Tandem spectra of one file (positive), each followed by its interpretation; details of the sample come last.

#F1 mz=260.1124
43.017 [5] C2H3O+
68.047 [2]
95.052 [5]
100.075 [5] C5H10NO+
113.059 [55] C6H9O2+
128.071 [6] C6H10NO2+
129.091 [2]
130.049 [100] C5H8NO3+
148.059 [23] C5H10NO4+
214.060 [2]
230.096 [3]
232.118 [2]
242.018 [3]
242.057 [2]
242.102 [12] C11H16NO5+
243.121 [4]
260.113 [27] C11H18NO6+ precursor
Ion C11H18NO6+, likely [M+H]+ of C11H17NO6; structure open. Observed at 0.7 min.

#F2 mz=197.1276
41.038 [25] C3H5+
43.017 [21] C2H3O+
43.054 [18] C3H7+
45.033 [40] C2H5O+
53.037 [7] C4H5+
55.018 [19] C3H3O+
56.049 [82] C3H6N+
59.049 [3]
68.049 [11] C4H6N+
69.069 [8] C5H9+
73.029 [2]
81.071 [5] C6H9+
83.060 [100] C4H7N2+
95.059 [5] C5H7N2+
107.953 [5]
109.075 [6] C6H9N2+
111.090 [4] C6H11N2+
118.920 [2]
158.990 [5]
160.094 [3]
168.054 [10]
Ion C10H17N2O2+, likely [M+H]+ of C10H16N2O2; structure open. Likely class: Carboxylic acids and derivatives. Observed at 0.8 min.

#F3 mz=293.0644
65.038 [7] C5H5+
77.038 [19] C6H5+
79.052 [4] C6H7+
91.053 [39] C7H7+
93.032 [5] C6H5O+
103.054 [4] C8H7+
105.033 [62] C7H5O+
115.054 [58] C9H7+
116.060 [8]
117.069 [100] C9H9+
119.086 [4]
127.052 [9] C10H7+
128.062 [10]
129.070 [7] C10H9+
133.028 [6] C8H5O2+
135.043 [7] C8H7O2+
145.064 [43] C10H9O+
160.051 [4]
173.059 [39] C11H9O2+
185.058 [5] C12H9O2+
201.053 [8] C12H9O3+
229.046 [14] C13H9O4+
Ion C14H13O7+, likely [M+H]+ of C14H12O7; structure open. Observed at 0.7 min.

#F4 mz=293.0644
117.072 [2]
136.074 [3]
145.063 [2]
151.039 [2]
172.096 [2]
173.059 [32] C11H9O2+
174.063 [3]
175.074 [10] C11H11O2+
186.062 [2]
191.069 [4] C11H11O3+
201.054 [24] C12H9O3+
203.069 [5] C12H11O3+
219.065 [3]
219.160 [6]
229.049 [100] C13H9O4+
231.062 [3]
236.086 [2]
257.043 [32] C14H9O5+
Ion C14H13O7+, likely [M+H]+ of C14H12O7; structure open. Observed at 0.7 min.

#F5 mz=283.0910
70.028 [3]
97.029 [3]
110.072 [2]
112.040 [3]
113.046 [6]
114.054 [57] C5H8NO2+
148.076 [4]
152.032 [11] C7H6NO3+
157.078 [3]
165.985 [2]
176.034 [12] C9H6NO3+
176.982 [4]
182.080 [3]
191.083 [10] C10H11N2O2+
192.063 [5]
195.020 [2]
209.093 [3]
219.075 [49] C11H11N2O3+
220.058 [3]
237.086 [100] C11H13N2O4+
238.087 [3]
265.080 [4]
Formula C12H14N2O6 ([M+H]+), rings plus double bonds: 7. No structure assigned. Observed at 0.8 min.

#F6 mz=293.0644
69.033 [3]
83.060 [3]
117.069 [4]
173.059 [31] C11H9O2+
175.074 [4]
191.070 [3]
201.054 [26] C12H9O3+
203.069 [7] C12H11O3+
213.055 [2]
219.065 [3]
219.161 [5]
229.049 [100] C13H9O4+
231.062 [5] C13H11O4+
247.056 [3]
257.044 [32] C14H9O5+
Ion C14H13O7+, likely [M+H]+ of C14H12O7; structure open. Observed at 0.7 min.

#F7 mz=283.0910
40.961 [2]
114.054 [20] C5H8NO2+
150.058 [3]
156.101 [3]
161.071 [6] C9H9N2O+
166.084 [5]
170.043 [9] C7H8NO4+
174.005 [3]
176.036 [1]
182.074 [2]
209.038 [2]
209.089 [5]
218.988 [2]
219.075 [6] C11H11N2O3+
227.031 [2]
237.086 [73] C11H13N2O4+
260.152 [5]
263.049 [2]
265.080 [14] C12H13N2O5+
277.051 [7]
283.090 [100] C12H15N2O6+ precursor
Level 4: C12H14N2O6 | [M+H]+. Observed at 0.8 min.

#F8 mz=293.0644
41.037 [5] C3H5+
43.017 [4] C2H3O+
55.017 [5] C3H3O+
77.038 [8] C6H5+
79.053 [6] C6H7+
91.054 [35] C7H7+
93.045 [5]
105.033 [47] C7H5O+
115.053 [59] C9H7+
117.069 [100] C9H9+
127.054 [19] C10H7+
131.046 [4]
134.047 [5]
145.063 [57] C10H9O+
157.063 [4] C11H9O+
160.050 [5]
161.023 [11] C9H5O3+
161.060 [6] C10H9O2+
173.059 [67] C11H9O2+
175.074 [8] C11H11O2+
201.053 [14] C12H9O3+
229.048 [8] C13H9O4+
Ion C14H13O7+, likely [M+H]+ of C14H12O7; structure open. Observed at 0.7 min.

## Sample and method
Organism: Penicillium atrosanguineum
Acquired on: 6545 Q-TOF LC/MS
Extract: methanol 1:1
Time: 11 days
Strain: 34669
Genotype: wild type
Medium: YES
Dataset: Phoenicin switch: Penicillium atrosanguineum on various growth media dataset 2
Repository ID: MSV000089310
